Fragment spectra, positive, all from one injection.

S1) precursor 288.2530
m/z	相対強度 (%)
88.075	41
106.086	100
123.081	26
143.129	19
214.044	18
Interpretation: Ion C16H34NO3+, likely [M+H]+ of C16H33NO3; structure open. (p = 0.90). Retention time: 6.7 min. Collision energy 30.
Ranked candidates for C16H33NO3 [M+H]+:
  Lauryl diethanolamide, CCCCCCCCCCCC(=O)N(CCO)CCO (0.32)
  other (0.68)

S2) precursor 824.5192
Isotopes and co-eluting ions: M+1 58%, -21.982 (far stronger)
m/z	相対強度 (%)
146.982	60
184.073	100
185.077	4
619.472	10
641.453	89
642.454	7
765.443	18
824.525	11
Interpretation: The ion is C46H76NNaO8P+. (p = 0.99). Retention time: 6.7 min. Collision energy 30.

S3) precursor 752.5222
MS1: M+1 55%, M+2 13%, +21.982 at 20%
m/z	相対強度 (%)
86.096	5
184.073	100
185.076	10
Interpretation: phosphatidylcholine; PC 34:5; C42H74NO8P; [M+H]+. Retention time: 6.7 min. Collision energy 30.

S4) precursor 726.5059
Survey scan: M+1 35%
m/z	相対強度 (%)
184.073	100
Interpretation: Ion C40H73NO8P+, likely [M+H]+ of C40H72NO8P; structure open. Likely class: Glycerophospholipids. (p = 1.00). Retention time: 6.7 min. Collision energy 30.

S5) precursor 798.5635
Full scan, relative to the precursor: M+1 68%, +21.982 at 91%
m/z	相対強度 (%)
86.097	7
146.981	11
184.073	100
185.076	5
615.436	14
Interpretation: Fragment formulas: 615.436 C34H64O7P+, 184.073 C5H15NO4P+, 86.097 C5H12N+. Lipid PC 36:4;O (C44H80NO9P, [M+H]+); chains and positions are not fixed. (p = 0.94). Retention time: 6.7 min. Collision energy 30.

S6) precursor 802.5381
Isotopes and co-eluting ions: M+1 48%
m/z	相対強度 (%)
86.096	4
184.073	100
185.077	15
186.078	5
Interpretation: phosphatidylcholine; PC 38:8; C46H76NO8P; [M+H]+. Sum composition; the individual chains are not resolved. Retention time: 6.6 min. Collision energy 30.

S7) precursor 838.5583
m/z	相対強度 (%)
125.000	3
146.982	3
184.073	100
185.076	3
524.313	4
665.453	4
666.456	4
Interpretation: The ion is C46H81NO10P+. Likely class: Glycerophospholipids. (p = 0.97). Retention time: 6.7 min. Collision energy 30.

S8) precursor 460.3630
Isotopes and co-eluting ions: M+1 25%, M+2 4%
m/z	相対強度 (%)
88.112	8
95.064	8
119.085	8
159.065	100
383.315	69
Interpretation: The ion is C25H50NO6+. Likely class: Glycerolipids. (p = 0.99). Retention time: 6.7 min. Collision energy 30.

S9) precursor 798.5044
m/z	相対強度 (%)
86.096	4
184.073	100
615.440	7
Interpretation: The ion is C44H74NNaO8P+. This ion alone may not settle the call. (p = 0.97). Retention time: 6.6 min. Collision energy 30.

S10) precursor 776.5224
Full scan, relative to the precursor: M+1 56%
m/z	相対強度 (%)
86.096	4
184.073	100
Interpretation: Ion C44H75NO8P+, likely [M+H]+ of C44H74NO8P; structure open. Likely class: Glycerophospholipids. (p = 0.98). Retention time: 6.6 min. Collision energy 30.

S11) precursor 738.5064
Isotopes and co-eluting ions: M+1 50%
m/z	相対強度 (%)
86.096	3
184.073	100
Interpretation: Ion C41H73NO8P+, likely [M+H]+ of C41H72NO8P; structure open. Likely class: Glycerophospholipids. (p = 0.99). Retention time: 6.7 min. Collision energy 30.

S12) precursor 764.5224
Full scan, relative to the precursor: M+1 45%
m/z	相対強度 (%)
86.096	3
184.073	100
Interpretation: Best ion formula, uncertain: C43H75NO8P+. Retention time: 6.7 min. Collision energy 30.

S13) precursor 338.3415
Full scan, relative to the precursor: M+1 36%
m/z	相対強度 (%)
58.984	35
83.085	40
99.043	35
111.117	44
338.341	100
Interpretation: Peaks explained: 111.117 C8H15+, 83.085 C6H11+. The ion is C22H44NO+. (p = 1.00). Retention time: 6.6 min. Collision energy 30.

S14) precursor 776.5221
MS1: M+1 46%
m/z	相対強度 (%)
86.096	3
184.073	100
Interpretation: Ion C44H75NO8P+, likely [M+H]+ of C44H74NO8P; structure open. Likely class: Glycerophospholipids. (p = 0.98). Retention time: 6.7 min. Collision energy 30.

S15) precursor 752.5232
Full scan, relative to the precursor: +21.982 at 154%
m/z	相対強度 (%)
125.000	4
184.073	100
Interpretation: Lipid PC 34:5 (C42H74NO8P, [M+H]+); chains and positions are not fixed. (p = 0.99). Retention time: 6.6 min. Collision energy 30.

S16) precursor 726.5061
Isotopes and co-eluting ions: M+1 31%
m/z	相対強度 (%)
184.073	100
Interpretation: Ion C40H73NO8P+, likely [M+H]+ of C40H72NO8P; structure open. (p = 0.95). Retention time: 6.6 min. Collision energy 30.

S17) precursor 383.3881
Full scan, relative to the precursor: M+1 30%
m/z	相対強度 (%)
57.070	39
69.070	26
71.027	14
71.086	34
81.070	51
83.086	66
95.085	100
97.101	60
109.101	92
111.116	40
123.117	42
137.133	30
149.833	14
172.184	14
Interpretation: Peaks explained: 109.101 C8H13+, 95.085 C7H11+, 83.086 C6H11+. Ion C25H51O2+, likely [M+H]+ of C25H50O2; structure open. (p = 0.95). Retention time: 6.6 min. Collision energy 30.

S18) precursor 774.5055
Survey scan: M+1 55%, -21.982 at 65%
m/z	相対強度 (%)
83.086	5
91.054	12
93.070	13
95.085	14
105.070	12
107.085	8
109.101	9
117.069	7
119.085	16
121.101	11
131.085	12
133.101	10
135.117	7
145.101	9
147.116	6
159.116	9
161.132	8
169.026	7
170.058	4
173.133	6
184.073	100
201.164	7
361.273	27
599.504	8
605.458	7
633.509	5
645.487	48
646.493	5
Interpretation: The ion is C42H74NNaO8P+. This ion alone may not settle the call. (p = 0.92). Retention time: 6.6 min. Collision energy 30.

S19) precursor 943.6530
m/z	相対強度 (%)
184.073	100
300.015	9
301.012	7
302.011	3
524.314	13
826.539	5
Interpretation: Unknown. Retention time: 6.7 min. Collision energy 30.

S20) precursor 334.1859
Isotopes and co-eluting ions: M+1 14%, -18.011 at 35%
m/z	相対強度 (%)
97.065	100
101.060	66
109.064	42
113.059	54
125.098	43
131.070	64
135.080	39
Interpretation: The ion is C15H28NO7+. (p = 0.97). Retention time: 6.7 min. Collision energy 30.

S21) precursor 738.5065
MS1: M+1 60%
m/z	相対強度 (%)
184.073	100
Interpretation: Ion C41H73NO8P+, likely [M+H]+ of C41H72NO8P; structure open. (p = 0.99). Retention time: 6.6 min. Collision energy 30.

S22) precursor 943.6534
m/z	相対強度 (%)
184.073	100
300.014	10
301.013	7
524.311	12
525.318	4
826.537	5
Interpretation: No annotation. Retention time: 6.6 min. Collision energy 30.

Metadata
Organism: Caenorhabditis elegans
Mass spectrometer: Thermo Orbitrap ID-X Tribrid
Sample: time: day 1 adult; material: whole worms (day 1 adults); genotype: wild type; medium: NGM plates with OP50, 51 mM NaCl; method: positive mode lipidomics, C18; chromatography: Reversed phase; Thermo Accucore Vanquish C18+ UHPLC (100 x 2.1mm, 1.5um)
Data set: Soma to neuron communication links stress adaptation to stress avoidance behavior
